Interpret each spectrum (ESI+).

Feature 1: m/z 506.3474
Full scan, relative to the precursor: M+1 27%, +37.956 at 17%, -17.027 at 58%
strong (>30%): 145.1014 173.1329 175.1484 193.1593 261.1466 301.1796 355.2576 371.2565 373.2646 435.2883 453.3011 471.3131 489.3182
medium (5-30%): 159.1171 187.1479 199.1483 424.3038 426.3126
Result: C29H48NO6+; most likely C29H44O6 as [M+NH4]+. No structure assigned. Confidence 0.98. Retention 799 s. Collision energy 30.
Assigned peaks: 145.1014 C11H13+; 159.1171 C12H15+; 173.1329 C13H17+; 175.1484 C13H19+; 187.1479 C14H19+; 193.1593 C13H21O+; 199.1483 C15H19+; 301.1796 C19H25O3+; 426.3126 C28H42O3+•; 435.2883 C29H39O3+ (H9NO3 lost); 453.3011 C29H41O4+ (2 H2O + NH3 lost)

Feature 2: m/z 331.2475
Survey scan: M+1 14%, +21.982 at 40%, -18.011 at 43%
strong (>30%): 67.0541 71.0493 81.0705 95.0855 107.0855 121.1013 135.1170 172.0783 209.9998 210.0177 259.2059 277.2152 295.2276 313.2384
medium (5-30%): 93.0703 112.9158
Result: C18H35O5+; most likely C18H34O5 as [M+H]+. No structure assigned. Confidence 0.94. Retention 798 s. Collision energy 30.
Assigned peaks: 67.0541 C5H7+; 71.0493 C4H7O+; 81.0705 C6H9+; 93.0703 C7H9+; 95.0855 C7H11+; 107.0855 C8H11+; 121.1013 C9H13+; 135.1170 C10H15+; 259.2059 C18H27O+ (H8O4 lost); 295.2276 C18H31O3+ (2 H2O lost); 313.2384 C18H33O4+ (H2O lost)

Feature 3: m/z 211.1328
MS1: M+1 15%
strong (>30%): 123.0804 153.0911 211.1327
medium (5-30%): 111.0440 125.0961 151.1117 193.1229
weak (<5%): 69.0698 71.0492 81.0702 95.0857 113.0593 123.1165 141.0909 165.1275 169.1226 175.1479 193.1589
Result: The ion is C12H19O3+. Confidence 1.00. Retention 797 s. Collision energy 30.
Assigned peaks: 71.0492 C4H7O+; 95.0857 C7H11+; 111.0440 C6H7O2+; 123.0804 C8H11O+ (C4H8O2 lost); 123.1165 C9H15+ (C3H4O3 lost); 125.0961 C8H13O+ (C4H6O2 lost); 141.0909 C8H13O2+ (C4H6O lost); 151.1117 C10H15O+ (C2H4O2 lost); 153.0911 C9H13O2+ (C3H6O lost); 165.1275 C11H17O+ (CH2O2 lost); 193.1229 C12H17O2+ (H2O lost); 211.1327 C12H19O3+ precursor

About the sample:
Mass spectrometer: Thermo Q Exactive Orbitrap
Preparation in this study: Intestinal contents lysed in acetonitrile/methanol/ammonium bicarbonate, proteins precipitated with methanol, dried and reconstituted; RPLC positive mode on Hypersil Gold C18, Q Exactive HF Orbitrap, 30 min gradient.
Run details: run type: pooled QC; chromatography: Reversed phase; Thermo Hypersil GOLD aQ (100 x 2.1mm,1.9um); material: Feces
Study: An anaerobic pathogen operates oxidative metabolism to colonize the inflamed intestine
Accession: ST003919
